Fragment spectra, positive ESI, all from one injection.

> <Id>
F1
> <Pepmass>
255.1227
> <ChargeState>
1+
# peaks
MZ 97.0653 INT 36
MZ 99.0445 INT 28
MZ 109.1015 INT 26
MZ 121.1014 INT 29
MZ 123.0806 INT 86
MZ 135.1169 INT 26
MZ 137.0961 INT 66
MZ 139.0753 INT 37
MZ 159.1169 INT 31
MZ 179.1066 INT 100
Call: Ion formula C13H19O5+; adduct and structure open. It comes off at 6.4 min.
Peak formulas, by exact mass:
  m/z 97.0653 C6H9O+ loss of C7H10O4
  m/z 99.0445 C5H7O2+ loss of C8H12O3
  m/z 109.1015 C8H13+ loss of C5H6O5
  m/z 135.1169 C10H15+ loss of C3H4O5
  m/z 139.0753 C8H11O2+ loss of C5H8O3
  m/z 159.1169 C12H15+ loss of CH4O5
  m/z 179.1066 C11H15O2+ loss of C2H4O3

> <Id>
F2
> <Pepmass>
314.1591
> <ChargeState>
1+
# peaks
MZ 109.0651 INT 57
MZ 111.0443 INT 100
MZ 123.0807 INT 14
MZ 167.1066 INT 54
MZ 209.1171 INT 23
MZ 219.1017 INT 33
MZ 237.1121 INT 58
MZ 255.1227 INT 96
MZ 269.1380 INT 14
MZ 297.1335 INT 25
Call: Ion formula C15H24NO6+; adduct and structure open. It comes off at 6.5 min.
Peak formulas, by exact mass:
  m/z 109.0651 C7H9O+
  m/z 111.0443 C6H7O2+
  m/z 167.1066 C10H15O2+ loss of C5H9NO4
  m/z 209.1171 C12H17O3+ loss of C3H7NO3
  m/z 219.1017 C13H15O3+ loss of C2H9NO3
  m/z 237.1121 C13H17O4+ loss of C2H7NO2
  m/z 255.1227 C13H19O5+ loss of C2H5NO
  m/z 269.1380 C14H21O5+ loss of CH3NO
  m/z 297.1335 C15H21O6+ loss of NH3

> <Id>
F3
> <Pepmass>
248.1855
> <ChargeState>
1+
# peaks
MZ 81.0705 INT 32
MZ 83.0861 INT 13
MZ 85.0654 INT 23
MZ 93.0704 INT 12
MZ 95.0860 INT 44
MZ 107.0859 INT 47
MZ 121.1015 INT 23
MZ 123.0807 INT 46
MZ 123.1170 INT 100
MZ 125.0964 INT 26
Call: C12H26NO4+; most likely C12H22O4 as [M+NH4]+. No structure assigned. It comes off at 6.5 min.
Peak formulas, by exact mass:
  m/z 81.0705 C6H9+ loss of C6H17NO4
  m/z 83.0861 C6H11+ loss of C6H15NO4
  m/z 85.0654 C5H9O+ loss of C7H17NO3
  m/z 93.0704 C7H9+ loss of C5H17NO4
  m/z 95.0860 C7H11+ loss of C5H15NO4
  m/z 107.0859 C8H11+ loss of C4H15NO4
  m/z 123.1170 C9H15+ loss of C3H11NO4
  m/z 125.0964 C8H13O+ loss of C4H13NO3

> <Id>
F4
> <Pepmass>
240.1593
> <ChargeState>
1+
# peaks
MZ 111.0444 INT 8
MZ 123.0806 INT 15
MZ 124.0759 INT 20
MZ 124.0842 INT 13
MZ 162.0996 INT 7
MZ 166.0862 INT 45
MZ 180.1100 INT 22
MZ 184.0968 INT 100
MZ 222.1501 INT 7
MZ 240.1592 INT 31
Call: C13H22NO3+; most likely C13H21NO3 as [M+H]+. No structure assigned. It comes off at 6.5 min.
Peak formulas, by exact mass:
  m/z 111.0444 C6H7O2+ loss of C7H15NO
  m/z 124.0759 C7H10NO+ loss of C6H12O2
  m/z 166.0862 C9H12NO2+ loss of C4H10O
  m/z 184.0968 C9H14NO3+ loss of C4H8
  m/z 222.1501 C13H20NO2+ loss of H2O
  m/z 240.1592 C13H22NO3+ (precursor)

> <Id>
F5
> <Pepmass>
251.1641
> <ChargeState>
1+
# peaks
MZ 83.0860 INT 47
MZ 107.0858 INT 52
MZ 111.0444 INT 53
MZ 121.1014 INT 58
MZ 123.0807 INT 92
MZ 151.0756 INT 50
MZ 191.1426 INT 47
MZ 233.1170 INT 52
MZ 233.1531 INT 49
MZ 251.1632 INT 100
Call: Ion formula C15H23O3+; adduct and structure open. It comes off at 6.5 min.
Peak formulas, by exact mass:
  m/z 83.0860 C6H11+ loss of C9H12O3
  m/z 107.0858 C8H11+ loss of C7H12O3
  m/z 111.0444 C6H7O2+ loss of C9H16O
  m/z 151.0756 C9H11O2+ loss of C6H12O
  m/z 191.1426 C13H19O+ loss of C2H4O2
  m/z 233.1531 C15H21O2+ loss of H2O
  m/z 251.1632 C15H23O3+ (precursor)

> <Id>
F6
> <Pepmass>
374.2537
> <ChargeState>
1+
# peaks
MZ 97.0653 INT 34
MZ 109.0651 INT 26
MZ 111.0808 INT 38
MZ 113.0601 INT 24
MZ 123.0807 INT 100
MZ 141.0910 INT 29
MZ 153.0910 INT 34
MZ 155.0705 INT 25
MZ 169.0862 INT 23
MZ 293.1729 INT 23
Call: C19H36NO6+; most likely C19H32O6 as [M+NH4]+. No structure assigned. It comes off at 6.5 min.
Peak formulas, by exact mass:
  m/z 97.0653 C6H9O+
  m/z 109.0651 C7H9O+
  m/z 111.0808 C7H11O+
  m/z 113.0601 C6H9O2+
  m/z 141.0910 C8H13O2+
  m/z 153.0910 C9H13O2+
  m/z 155.0705 C8H11O3+
  m/z 169.0862 C9H13O3+

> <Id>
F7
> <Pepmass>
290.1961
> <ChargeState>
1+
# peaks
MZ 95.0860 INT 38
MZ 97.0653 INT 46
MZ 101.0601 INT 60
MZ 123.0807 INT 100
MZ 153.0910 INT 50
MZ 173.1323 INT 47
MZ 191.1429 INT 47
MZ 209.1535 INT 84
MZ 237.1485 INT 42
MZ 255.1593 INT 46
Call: C14H28NO5+; most likely C14H24O5 as [M+NH4]+. No structure assigned. It comes off at 6.6 min.
Peak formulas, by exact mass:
  m/z 95.0860 C7H11+ loss of C7H17NO5
  m/z 97.0653 C6H9O+ loss of C8H19NO4
  m/z 101.0601 C5H9O2+ loss of C9H19NO3
  m/z 153.0910 C9H13O2+ loss of C5H15NO3
  m/z 173.1323 C13H17+ loss of CH11NO5
  m/z 191.1429 C13H19O+ loss of CH9NO4
  m/z 209.1535 C13H21O2+ loss of CH7NO3
  m/z 237.1485 C14H21O3+ loss of 2 H2O + NH3
  m/z 255.1593 C14H23O4+ loss of H2O + NH3

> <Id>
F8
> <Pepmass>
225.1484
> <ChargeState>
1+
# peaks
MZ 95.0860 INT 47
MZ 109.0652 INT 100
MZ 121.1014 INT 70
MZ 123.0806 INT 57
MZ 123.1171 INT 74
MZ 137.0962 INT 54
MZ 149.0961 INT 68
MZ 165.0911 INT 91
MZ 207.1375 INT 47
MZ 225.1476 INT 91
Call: C13H21O3+; most likely C13H20O3 as [M+H]+. No structure assigned. It comes off at 6.7 min.
Peak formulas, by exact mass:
  m/z 95.0860 C7H11+ loss of C6H10O3
  m/z 109.0652 C7H9O+ loss of C6H12O2
  m/z 123.1171 C9H15+ loss of C4H6O3
  m/z 149.0961 C10H13O+ loss of C3H8O2
  m/z 165.0911 C10H13O2+ loss of C3H8O
  m/z 207.1375 C13H19O2+ loss of H2O
  m/z 225.1476 C13H21O3+ (precursor)

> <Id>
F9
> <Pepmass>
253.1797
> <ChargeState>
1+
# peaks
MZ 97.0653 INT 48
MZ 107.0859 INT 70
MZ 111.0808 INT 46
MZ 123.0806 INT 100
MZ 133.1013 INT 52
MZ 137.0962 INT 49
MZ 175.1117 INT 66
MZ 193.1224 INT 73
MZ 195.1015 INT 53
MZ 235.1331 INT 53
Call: C15H25O3+; most likely C15H24O3 as [M+H]+. No structure assigned. It comes off at 6.7 min.
Peak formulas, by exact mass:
  m/z 97.0653 C6H9O+ loss of C9H16O2
  m/z 107.0859 C8H11+ loss of C7H14O3
  m/z 111.0808 C7H11O+ loss of C8H14O2
  m/z 133.1013 C10H13+ loss of C5H12O3
  m/z 175.1117 C12H15O+ loss of C3H10O2
  m/z 193.1224 C12H17O2+ loss of C3H8O
  m/z 195.1015 C11H15O3+ loss of C4H10

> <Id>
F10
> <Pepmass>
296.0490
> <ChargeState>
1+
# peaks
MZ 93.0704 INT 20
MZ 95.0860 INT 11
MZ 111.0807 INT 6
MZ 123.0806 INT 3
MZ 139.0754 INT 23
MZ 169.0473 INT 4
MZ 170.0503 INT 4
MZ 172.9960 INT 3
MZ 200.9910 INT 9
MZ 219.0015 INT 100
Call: C10H19BrNO4+; most likely C10H15BrO4 as [M+NH4]+. No structure assigned. It comes off at 6.7 min.
Peak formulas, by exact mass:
  m/z 93.0704 C7H9+
  m/z 95.0860 C7H11+
  m/z 111.0807 C7H11O+ loss of C3H8BrNO3
  m/z 139.0754 C8H11O2+ loss of C2H8BrNO2
  m/z 200.9910 C8H10BrO+ loss of C2H9NO3
  m/z 219.0015 C8H12BrO2+ loss of C2H7NO2

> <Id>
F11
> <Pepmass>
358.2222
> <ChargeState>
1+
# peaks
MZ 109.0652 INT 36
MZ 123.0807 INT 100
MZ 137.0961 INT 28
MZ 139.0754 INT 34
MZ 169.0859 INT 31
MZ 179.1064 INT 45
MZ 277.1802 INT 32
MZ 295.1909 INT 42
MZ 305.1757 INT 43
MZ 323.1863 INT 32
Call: C18H32NO6+; most likely C18H28O6 as [M+NH4]+. No structure assigned. It comes off at 6.7 min.
Peak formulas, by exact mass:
  m/z 109.0652 C7H9O+
  m/z 139.0754 C8H11O2+
  m/z 169.0859 C9H13O3+ loss of C9H19NO3
  m/z 179.1064 C11H15O2+ loss of C7H17NO4
  m/z 277.1802 C17H25O3+ loss of CH7NO3
  m/z 295.1909 C17H27O4+ loss of CH5NO2
  m/z 305.1757 C18H25O4+ loss of 2 H2O + NH3
  m/z 323.1863 C18H27O5+ loss of H2O + NH3

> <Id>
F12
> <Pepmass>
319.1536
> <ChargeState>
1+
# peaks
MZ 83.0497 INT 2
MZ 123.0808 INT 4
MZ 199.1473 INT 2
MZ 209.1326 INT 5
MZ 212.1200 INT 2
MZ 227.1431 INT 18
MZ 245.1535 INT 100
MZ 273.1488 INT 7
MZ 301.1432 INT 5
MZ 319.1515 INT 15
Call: C18H23O5+; most likely C18H22O5 as [M+H]+. No structure assigned. It comes off at 6.7 min.
Peak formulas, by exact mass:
  m/z 209.1326 C16H17+ loss of C2H6O5
  m/z 227.1431 C16H19O+ loss of C2H4O4
  m/z 245.1535 C16H21O2+ loss of C2H2O3
  m/z 273.1488 C17H21O3+ loss of CH2O2
  m/z 301.1432 C18H21O4+ loss of H2O
  m/z 319.1515 C18H23O5+ (precursor)

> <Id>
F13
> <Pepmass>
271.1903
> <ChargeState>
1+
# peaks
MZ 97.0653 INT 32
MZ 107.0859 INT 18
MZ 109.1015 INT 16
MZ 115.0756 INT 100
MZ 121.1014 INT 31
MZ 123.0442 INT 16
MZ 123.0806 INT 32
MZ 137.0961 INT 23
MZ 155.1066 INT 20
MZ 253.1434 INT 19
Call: C15H27O4+; most likely C15H26O4 as [M+H]+. No structure assigned. It comes off at 6.7 min.
Peak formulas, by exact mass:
  m/z 97.0653 C6H9O+ loss of C9H18O3
  m/z 107.0859 C8H11+ loss of C7H16O4
  m/z 109.1015 C8H13+ loss of C7H14O4
  m/z 115.0756 C6H11O2+ loss of C9H16O2
  m/z 123.0442 C7H7O2+ loss of C8H20O2
  m/z 155.1066 C9H15O2+ loss of C6H12O2

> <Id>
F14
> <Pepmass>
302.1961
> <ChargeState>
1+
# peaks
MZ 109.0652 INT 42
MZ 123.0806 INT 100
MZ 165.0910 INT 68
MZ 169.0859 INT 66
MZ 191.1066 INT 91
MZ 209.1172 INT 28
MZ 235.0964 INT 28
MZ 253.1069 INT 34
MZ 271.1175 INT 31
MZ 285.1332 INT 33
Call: C15H28NO5+; most likely C15H24O5 as [M+NH4]+. No structure assigned. It comes off at 6.8 min.
Peak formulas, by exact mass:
  m/z 109.0652 C7H9O+ loss of C8H19NO4
  m/z 165.0910 C10H13O2+ loss of C5H15NO3
  m/z 169.0859 C9H13O3+ loss of C6H15NO2
  m/z 191.1066 C12H15O2+ loss of C3H13NO3
  m/z 209.1172 C12H17O3+ loss of C3H11NO2

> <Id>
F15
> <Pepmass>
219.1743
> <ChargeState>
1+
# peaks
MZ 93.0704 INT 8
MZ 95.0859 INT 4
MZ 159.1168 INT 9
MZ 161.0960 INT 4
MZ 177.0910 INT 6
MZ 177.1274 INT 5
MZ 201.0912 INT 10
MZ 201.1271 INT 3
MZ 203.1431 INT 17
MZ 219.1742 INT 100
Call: Ion formula C15H23O+; adduct and structure open. It comes off at 6.8 min.
Peak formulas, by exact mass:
  m/z 93.0704 C7H9+ loss of C8H14O
  m/z 95.0859 C7H11+ loss of C8H12O
  m/z 159.1168 C12H15+ loss of C3H8O
  m/z 161.0960 C11H13O+ loss of C4H10
  m/z 177.1274 C12H17O+ loss of C3H6
  m/z 203.1431 C14H19O+ loss of CH4
  m/z 219.1742 C15H23O+ (precursor)

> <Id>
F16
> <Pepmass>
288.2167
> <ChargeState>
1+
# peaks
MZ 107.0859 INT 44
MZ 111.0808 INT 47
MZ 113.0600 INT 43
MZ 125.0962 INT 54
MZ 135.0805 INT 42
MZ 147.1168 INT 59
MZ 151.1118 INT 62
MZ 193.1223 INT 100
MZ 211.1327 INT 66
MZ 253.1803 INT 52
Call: C15H30NO4+; most likely C15H26O4 as [M+NH4]+. No structure assigned. It comes off at 6.8 min.
Peak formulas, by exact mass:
  m/z 107.0859 C8H11+ loss of C7H19NO4
  m/z 111.0808 C7H11O+ loss of C8H19NO3
  m/z 113.0600 C6H9O2+ loss of C9H21NO2
  m/z 125.0962 C8H13O+ loss of C7H17NO3
  m/z 135.0805 C9H11O+ loss of C6H19NO3
  m/z 147.1168 C11H15+ loss of C4H15NO4
  m/z 151.1118 C10H15O+ loss of C5H15NO3
  m/z 193.1223 C12H17O2+ loss of C3H13NO2
  m/z 211.1327 C12H19O3+ loss of C3H11NO
  m/z 253.1803 C15H25O3+ loss of H2O + NH3

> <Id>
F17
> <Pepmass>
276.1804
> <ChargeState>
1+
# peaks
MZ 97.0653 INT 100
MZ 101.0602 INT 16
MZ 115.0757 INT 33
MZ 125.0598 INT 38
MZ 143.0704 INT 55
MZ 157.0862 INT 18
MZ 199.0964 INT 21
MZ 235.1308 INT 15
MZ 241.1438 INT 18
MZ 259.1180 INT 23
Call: C13H26NO5+; most likely C13H22O5 as [M+NH4]+. No structure assigned. It comes off at 6.8 min.
Peak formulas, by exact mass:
  m/z 97.0653 C6H9O+ loss of C7H17NO4
  m/z 101.0602 C5H9O2+ loss of C8H17NO3
  m/z 115.0757 C6H11O2+ loss of C7H15NO3
  m/z 125.0598 C7H9O2+ loss of C6H17NO3
  m/z 143.0704 C7H11O3+ loss of C6H15NO2
  m/z 157.0862 C8H13O3+ loss of C5H13NO2
  m/z 199.0964 C10H15O4+ loss of C3H11NO
  m/z 241.1438 C13H21O4+ loss of H2O + NH3

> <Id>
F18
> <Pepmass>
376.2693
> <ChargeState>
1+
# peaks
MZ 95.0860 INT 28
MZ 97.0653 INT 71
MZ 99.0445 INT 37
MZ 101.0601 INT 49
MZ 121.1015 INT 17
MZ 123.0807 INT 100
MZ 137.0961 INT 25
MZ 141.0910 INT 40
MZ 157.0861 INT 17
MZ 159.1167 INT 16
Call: C19H38NO6+; most likely C19H34O6 as [M+NH4]+. No structure assigned. It comes off at 6.8 min.
Peak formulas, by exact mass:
  m/z 95.0860 C7H11+
  m/z 97.0653 C6H9O+
  m/z 99.0445 C5H7O2+
  m/z 101.0601 C5H9O2+
  m/z 141.0910 C8H13O2+
  m/z 157.0861 C8H13O3+
  m/z 159.1167 C12H15+

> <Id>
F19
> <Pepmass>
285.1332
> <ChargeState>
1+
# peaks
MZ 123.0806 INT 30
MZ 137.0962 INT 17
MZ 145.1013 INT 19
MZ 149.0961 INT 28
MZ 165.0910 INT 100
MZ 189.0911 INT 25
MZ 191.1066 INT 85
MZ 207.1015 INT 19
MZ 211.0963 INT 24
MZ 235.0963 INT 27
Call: Ion formula C14H21O6+; adduct and structure open. It comes off at 6.8 min.
Peak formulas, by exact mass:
  m/z 145.1013 C11H13+ loss of C3H8O6
  m/z 149.0961 C10H13O+ loss of C4H8O5
  m/z 165.0910 C10H13O2+ loss of C4H8O4
  m/z 189.0911 C12H13O2+ loss of C2H8O4
  m/z 191.1066 C12H15O2+ loss of C2H6O4
  m/z 207.1015 C12H15O3+ loss of C2H6O3
  m/z 211.0963 C11H15O4+ loss of C3H6O2
  m/z 235.0963 C13H15O4+ loss of CH6O2

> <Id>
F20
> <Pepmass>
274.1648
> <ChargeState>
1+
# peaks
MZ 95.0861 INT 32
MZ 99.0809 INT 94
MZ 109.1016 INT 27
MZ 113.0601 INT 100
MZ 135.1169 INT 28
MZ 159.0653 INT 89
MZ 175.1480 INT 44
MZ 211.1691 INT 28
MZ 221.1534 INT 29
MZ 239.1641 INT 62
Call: C13H24NO5+; most likely C13H20O5 as [M+NH4]+. No structure assigned. It comes off at 6.9 min.
Peak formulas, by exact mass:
  m/z 95.0861 C7H11+ loss of C6H13NO5
  m/z 99.0809 C6H11O+ loss of C7H13NO4
  m/z 109.1016 C8H13+ loss of C5H11NO5
  m/z 113.0601 C6H9O2+ loss of C7H15NO3
  m/z 135.1169 C10H15+ loss of C3H9NO5
  m/z 159.0653 C7H11O4+ loss of C6H13NO

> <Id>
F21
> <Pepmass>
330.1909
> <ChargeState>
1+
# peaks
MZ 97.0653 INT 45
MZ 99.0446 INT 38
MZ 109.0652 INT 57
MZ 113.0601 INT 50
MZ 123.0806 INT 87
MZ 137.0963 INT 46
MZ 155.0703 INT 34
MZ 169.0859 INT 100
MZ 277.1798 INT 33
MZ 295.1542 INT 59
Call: C16H28NO6+; most likely C16H24O6 as [M+NH4]+. No structure assigned. It comes off at 6.9 min.
Peak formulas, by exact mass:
  m/z 97.0653 C6H9O+
  m/z 99.0446 C5H7O2+
  m/z 109.0652 C7H9O+
  m/z 113.0601 C6H9O2+
  m/z 155.0703 C8H11O3+ loss of C8H17NO3
  m/z 169.0859 C9H13O3+ loss of C7H15NO3
  m/z 295.1542 C16H23O5+ loss of H2O + NH3

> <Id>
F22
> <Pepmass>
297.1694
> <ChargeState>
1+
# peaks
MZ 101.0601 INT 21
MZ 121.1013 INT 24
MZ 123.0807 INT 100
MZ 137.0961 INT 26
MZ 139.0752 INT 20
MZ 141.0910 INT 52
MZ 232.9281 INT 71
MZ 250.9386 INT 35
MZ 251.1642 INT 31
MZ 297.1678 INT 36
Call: Ion formula C16H25O5+; adduct and structure open. It comes off at 6.9 min.
Peak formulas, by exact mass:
  m/z 101.0601 C5H9O2+ loss of C11H16O3
  m/z 139.0752 C8H11O2+ loss of C8H14O3
  m/z 141.0910 C8H13O2+ loss of C8H12O3
  m/z 251.1642 C15H23O3+ loss of CH2O2
  m/z 297.1678 C16H25O5+ (precursor)

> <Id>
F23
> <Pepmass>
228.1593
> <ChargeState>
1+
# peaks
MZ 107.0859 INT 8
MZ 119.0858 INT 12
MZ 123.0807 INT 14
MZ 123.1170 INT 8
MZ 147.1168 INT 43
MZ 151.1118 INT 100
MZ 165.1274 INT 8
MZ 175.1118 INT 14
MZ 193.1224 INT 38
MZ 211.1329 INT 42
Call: Ion formula C12H22NO3+; adduct and structure open. It comes off at 6.9 min.
Peak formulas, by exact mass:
  m/z 107.0859 C8H11+ loss of C4H11NO3
  m/z 119.0858 C9H11+ loss of C3H11NO3
  m/z 123.1170 C9H15+ loss of C3H7NO3
  m/z 147.1168 C11H15+ loss of CH7NO3
  m/z 151.1118 C10H15O+ loss of C2H7NO2
  m/z 165.1274 C11H17O+ loss of CH5NO2
  m/z 175.1118 C12H15O+ loss of 2 H2O + NH3
  m/z 193.1224 C12H17O2+ loss of H2O + NH3
  m/z 211.1329 C12H19O3+ loss of NH3

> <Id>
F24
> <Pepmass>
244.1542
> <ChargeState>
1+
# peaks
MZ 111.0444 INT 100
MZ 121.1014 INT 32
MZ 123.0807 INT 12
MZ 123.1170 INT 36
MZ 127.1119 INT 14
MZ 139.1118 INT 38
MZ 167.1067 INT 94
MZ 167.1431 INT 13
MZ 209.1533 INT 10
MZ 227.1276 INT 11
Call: Ion formula C12H22NO4+; adduct and structure open. It comes off at 6.9 min.
Peak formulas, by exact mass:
  m/z 111.0444 C6H7O2+ loss of C6H15NO2
  m/z 123.1170 C9H15+ loss of C3H7NO4
  m/z 127.1119 C8H15O+ loss of C4H7NO3
  m/z 139.1118 C9H15O+ loss of C3H7NO3
  m/z 167.1067 C10H15O2+ loss of C2H7NO2
  m/z 167.1431 C11H19O+ loss of CH3NO3
  m/z 227.1276 C12H19O4+ loss of NH3

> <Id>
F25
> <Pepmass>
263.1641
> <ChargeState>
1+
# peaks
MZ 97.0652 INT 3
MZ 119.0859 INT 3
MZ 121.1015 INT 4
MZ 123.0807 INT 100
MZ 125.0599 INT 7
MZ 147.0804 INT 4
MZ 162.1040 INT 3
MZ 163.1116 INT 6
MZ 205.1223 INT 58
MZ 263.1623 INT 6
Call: Tentative composition C16H23O3+. Another ion of the same compound would help confirm this. It comes off at 6.9 min.
Peak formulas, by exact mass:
  m/z 125.0599 C7H9O2+ loss of C9H14O
  m/z 147.0804 C10H11O+ loss of C6H12O2
  m/z 163.1116 C11H15O+ loss of C5H8O2
  m/z 205.1223 C13H17O2+ loss of C3H6O
  m/z 263.1623 C16H23O3+ (precursor)

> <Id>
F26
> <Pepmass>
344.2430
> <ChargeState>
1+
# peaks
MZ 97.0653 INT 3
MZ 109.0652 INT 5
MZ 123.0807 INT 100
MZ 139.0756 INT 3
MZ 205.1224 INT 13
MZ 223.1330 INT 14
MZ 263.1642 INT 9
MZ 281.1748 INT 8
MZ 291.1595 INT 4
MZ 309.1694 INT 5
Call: Ion formula C18H34NO5+; adduct and structure open. It comes off at 6.9 min.
Peak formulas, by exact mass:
  m/z 109.0652 C7H9O+
  m/z 263.1642 C16H23O3+ loss of C2H11NO2
  m/z 281.1748 C16H25O4+ loss of C2H9NO

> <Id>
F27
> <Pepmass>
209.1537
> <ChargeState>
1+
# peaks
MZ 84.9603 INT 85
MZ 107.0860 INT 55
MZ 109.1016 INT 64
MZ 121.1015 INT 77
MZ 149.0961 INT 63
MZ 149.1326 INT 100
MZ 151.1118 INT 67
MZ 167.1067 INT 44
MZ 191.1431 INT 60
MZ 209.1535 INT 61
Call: Ion formula C13H21O2+; adduct and structure open. It comes off at 6.9 min.
Peak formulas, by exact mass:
  m/z 107.0860 C8H11+ loss of C5H10O2
  m/z 109.1016 C8H13+ loss of C5H8O2
  m/z 149.0961 C10H13O+ loss of C3H8O
  m/z 149.1326 C11H17+ loss of C2H4O2
  m/z 151.1118 C10H15O+ loss of C3H6O
  m/z 167.1067 C10H15O2+ loss of C3H6
  m/z 191.1431 C13H19O+ loss of H2O
  m/z 209.1535 C13H21O2+ (precursor)
Structure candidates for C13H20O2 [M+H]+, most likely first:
  CC(=O)C=CC12OC1(C)CCCC2(C)C 0.11
  3,3,5-trimethyl-4-[(E)-3-oxobut-1-enyl]cyclohexan-1-one, CC(=O)C=CC1C(C)CC(=O)CC1(C)C 0.03
  something else 0.86

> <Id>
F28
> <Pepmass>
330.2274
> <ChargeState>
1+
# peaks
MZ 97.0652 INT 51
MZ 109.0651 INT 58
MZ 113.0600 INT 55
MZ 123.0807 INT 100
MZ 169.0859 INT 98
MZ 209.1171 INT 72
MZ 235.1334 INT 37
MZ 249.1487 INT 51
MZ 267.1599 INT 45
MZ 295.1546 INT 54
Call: C17H32NO5+; most likely C17H28O5 as [M+NH4]+. No structure assigned. It comes off at 6.9 min.
Peak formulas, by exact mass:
  m/z 97.0652 C6H9O+
  m/z 109.0651 C7H9O+
  m/z 113.0600 C6H9O2+
  m/z 169.0859 C9H13O3+ loss of C8H19NO2
  m/z 235.1334 C14H19O3+ loss of C3H13NO2
  m/z 249.1487 C15H21O3+ loss of C2H11NO2
  m/z 267.1599 C15H23O4+ loss of C2H9NO

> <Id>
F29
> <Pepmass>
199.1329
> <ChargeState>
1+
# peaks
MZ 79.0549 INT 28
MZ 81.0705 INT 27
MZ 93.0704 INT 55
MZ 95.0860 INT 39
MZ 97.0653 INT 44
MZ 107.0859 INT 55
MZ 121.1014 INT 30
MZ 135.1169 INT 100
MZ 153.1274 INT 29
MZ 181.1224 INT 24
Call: C11H19O3+; most likely C11H18O3 as [M+H]+. No structure assigned. It comes off at 7.0 min.
Peak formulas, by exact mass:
  m/z 79.0549 C6H7+ loss of C5H12O3
  m/z 81.0705 C6H9+ loss of C5H10O3
  m/z 93.0704 C7H9+ loss of C4H10O3
  m/z 95.0860 C7H11+ loss of C4H8O3
  m/z 97.0653 C6H9O+ loss of C5H10O2
  m/z 107.0859 C8H11+ loss of C3H8O3
  m/z 135.1169 C10H15+ loss of CH2O2 + H2O
  m/z 153.1274 C10H17O+ loss of CH2O2
  m/z 181.1224 C11H17O2+ loss of H2O

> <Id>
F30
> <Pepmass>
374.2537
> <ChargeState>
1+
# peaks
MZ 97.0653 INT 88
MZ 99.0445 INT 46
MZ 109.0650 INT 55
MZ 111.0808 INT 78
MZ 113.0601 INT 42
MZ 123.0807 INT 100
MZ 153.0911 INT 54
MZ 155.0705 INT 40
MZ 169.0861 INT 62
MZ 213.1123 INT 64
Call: C19H36NO6+; most likely C19H32O6 as [M+NH4]+. No structure assigned. It comes off at 7.0 min.
Peak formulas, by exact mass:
  m/z 97.0653 C6H9O+
  m/z 99.0445 C5H7O2+
  m/z 109.0650 C7H9O+
  m/z 111.0808 C7H11O+
  m/z 113.0601 C6H9O2+
  m/z 153.0911 C9H13O2+
  m/z 155.0705 C8H11O3+
  m/z 169.0861 C9H13O3+
  m/z 213.1123 C11H17O4+ loss of C8H19NO2

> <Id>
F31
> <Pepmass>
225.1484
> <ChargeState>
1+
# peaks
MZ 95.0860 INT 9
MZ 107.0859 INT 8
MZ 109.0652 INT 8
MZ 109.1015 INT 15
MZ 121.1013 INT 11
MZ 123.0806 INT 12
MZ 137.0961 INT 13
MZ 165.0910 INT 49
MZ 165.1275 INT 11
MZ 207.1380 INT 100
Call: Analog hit: 3-[4-methyl-1-(2-methylpropanoyl)-3-oxocyclohexyl]butanoic acid | CC(C)C(=O)C1(C(C)CC(=O)O)CCC(C)C(=O)C1 | [M+H-H2O]+ | delta -26.0157 | -C2H2. 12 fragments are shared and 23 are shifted. That gives C13H21O3+. Treat the relationship as a lead only. It comes off at 7.0 min.
Peak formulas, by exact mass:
  m/z 95.0860 C7H11+ loss of C6H10O3
  m/z 107.0859 C8H11+ loss of C5H10O3
  m/z 109.0652 C7H9O+ loss of C6H12O2
  m/z 109.1015 C8H13+ loss of C5H8O3
  m/z 165.0910 C10H13O2+ loss of C3H8O
  m/z 165.1275 C11H17O+ loss of C2H4O2
  m/z 207.1380 C13H19O2+ loss of H2O

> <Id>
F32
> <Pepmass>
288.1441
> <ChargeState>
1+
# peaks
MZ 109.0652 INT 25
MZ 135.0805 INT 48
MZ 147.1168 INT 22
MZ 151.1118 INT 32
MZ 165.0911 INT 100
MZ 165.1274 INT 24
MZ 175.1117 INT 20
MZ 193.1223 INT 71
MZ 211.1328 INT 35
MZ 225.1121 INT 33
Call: Ion formula C13H22NO6+; adduct and structure open. It comes off at 7.0 min.
Peak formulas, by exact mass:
  m/z 109.0652 C7H9O+ loss of C6H13NO5
  m/z 135.0805 C9H11O+ loss of C4H11NO5
  m/z 147.1168 C11H15+ loss of C2H7NO6
  m/z 151.1118 C10H15O+ loss of C3H7NO5
  m/z 165.0911 C10H13O2+ loss of C3H9NO4
  m/z 165.1274 C11H17O+ loss of C2H5NO5
  m/z 175.1117 C12H15O+ loss of CH7NO5
  m/z 193.1223 C12H17O2+ loss of CH5NO4
  m/z 211.1328 C12H19O3+ loss of CH3NO3
  m/z 225.1121 C12H17O4+ loss of CH5NO2

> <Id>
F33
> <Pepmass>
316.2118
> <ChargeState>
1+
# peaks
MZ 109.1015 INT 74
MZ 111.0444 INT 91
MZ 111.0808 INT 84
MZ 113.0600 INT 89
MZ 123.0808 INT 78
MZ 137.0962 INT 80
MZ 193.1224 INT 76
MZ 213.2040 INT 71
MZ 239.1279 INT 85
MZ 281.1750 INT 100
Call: Ion formula C16H30NO5+; adduct and structure open. It comes off at 7.0 min.
Peak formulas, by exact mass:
  m/z 109.1015 C8H13+
  m/z 111.0444 C6H7O2+
  m/z 111.0808 C7H11O+
  m/z 113.0600 C6H9O2+
  m/z 239.1279 C13H19O4+ loss of C3H11NO
  m/z 281.1750 C16H25O4+ loss of H2O + NH3

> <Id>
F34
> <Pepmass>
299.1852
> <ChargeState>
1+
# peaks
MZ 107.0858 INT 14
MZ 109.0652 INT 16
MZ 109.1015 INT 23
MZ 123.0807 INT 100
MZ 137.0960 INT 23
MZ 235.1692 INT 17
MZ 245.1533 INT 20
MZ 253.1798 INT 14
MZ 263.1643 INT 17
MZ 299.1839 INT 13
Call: Ion formula C16H27O5+; adduct and structure open. It comes off at 7.0 min.
Peak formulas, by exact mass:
  m/z 107.0858 C8H11+ loss of C8H16O5
  m/z 109.0652 C7H9O+ loss of C9H18O4
  m/z 109.1015 C8H13+ loss of C8H14O5
  m/z 235.1692 C15H23O2+ loss of CH2O2 + H2O
  m/z 245.1533 C16H21O2+ loss of 3 H2O
  m/z 253.1798 C15H25O3+ loss of CH2O2
  m/z 263.1643 C16H23O3+ loss of 2 H2O
  m/z 299.1839 C16H27O5+ (precursor)

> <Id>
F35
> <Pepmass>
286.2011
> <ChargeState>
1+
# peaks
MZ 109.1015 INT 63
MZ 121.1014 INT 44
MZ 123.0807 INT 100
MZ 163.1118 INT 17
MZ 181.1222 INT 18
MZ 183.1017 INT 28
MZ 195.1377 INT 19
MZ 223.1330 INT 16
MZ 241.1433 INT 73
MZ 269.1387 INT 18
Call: C15H28NO4+; most likely C15H24O4 as [M+NH4]+. No structure assigned. It comes off at 7.1 min.
Peak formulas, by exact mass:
  m/z 109.1015 C8H13+ loss of C7H15NO4
  m/z 181.1222 C11H17O2+ loss of C4H11NO2
  m/z 183.1017 C10H15O3+ loss of C5H13NO
  m/z 195.1377 C12H19O2+ loss of C3H9NO2
  m/z 223.1330 C13H19O3+ loss of C2H9NO
  m/z 241.1433 C13H21O4+ loss of C2H7N

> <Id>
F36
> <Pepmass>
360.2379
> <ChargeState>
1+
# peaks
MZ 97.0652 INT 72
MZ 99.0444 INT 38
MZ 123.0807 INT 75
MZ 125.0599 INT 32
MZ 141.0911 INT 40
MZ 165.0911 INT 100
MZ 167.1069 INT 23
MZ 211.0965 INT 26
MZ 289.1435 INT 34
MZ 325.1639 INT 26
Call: C18H34NO6+; most likely C18H30O6 as [M+NH4]+. No structure assigned. It comes off at 7.1 min.
Peak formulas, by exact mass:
  m/z 97.0652 C6H9O+
  m/z 99.0444 C5H7O2+
  m/z 125.0599 C7H9O2+
  m/z 141.0911 C8H13O2+
  m/z 165.0911 C10H13O2+ loss of C8H21NO4
  m/z 167.1069 C10H15O2+ loss of C8H19NO4

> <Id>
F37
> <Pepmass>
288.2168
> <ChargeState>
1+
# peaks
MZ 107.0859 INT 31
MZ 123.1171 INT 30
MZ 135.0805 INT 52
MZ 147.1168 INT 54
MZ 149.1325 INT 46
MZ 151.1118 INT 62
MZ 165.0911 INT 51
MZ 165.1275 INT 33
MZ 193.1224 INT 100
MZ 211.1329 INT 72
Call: C15H30NO4+; most likely C15H26O4 as [M+NH4]+. No structure assigned. It comes off at 7.1 min.
Peak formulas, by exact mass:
  m/z 107.0859 C8H11+ loss of C7H19NO4
  m/z 123.1171 C9H15+ loss of C6H15NO4
  m/z 135.0805 C9H11O+ loss of C6H19NO3
  m/z 147.1168 C11H15+ loss of C4H15NO4
  m/z 149.1325 C11H17+ loss of C4H13NO4
  m/z 151.1118 C10H15O+ loss of C5H15NO3
  m/z 193.1224 C12H17O2+ loss of C3H13NO2
  m/z 211.1329 C12H19O3+ loss of C3H11NO

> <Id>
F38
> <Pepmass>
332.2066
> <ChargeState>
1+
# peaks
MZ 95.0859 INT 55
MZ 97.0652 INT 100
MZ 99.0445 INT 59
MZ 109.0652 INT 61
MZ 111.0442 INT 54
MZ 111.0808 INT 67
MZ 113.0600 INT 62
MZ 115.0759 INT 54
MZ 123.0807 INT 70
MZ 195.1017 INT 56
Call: Ion formula C16H30NO6+; adduct and structure open. It comes off at 7.1 min.
Peak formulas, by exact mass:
  m/z 95.0859 C7H11+
  m/z 97.0652 C6H9O+
  m/z 99.0445 C5H7O2+
  m/z 109.0652 C7H9O+
  m/z 111.0442 C6H7O2+
  m/z 111.0808 C7H11O+
  m/z 113.0600 C6H9O2+
  m/z 115.0759 C6H11O2+

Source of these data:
MS platform: Q Exactive
Run type: blank
Method: IODA acquisition, positive mode
Title: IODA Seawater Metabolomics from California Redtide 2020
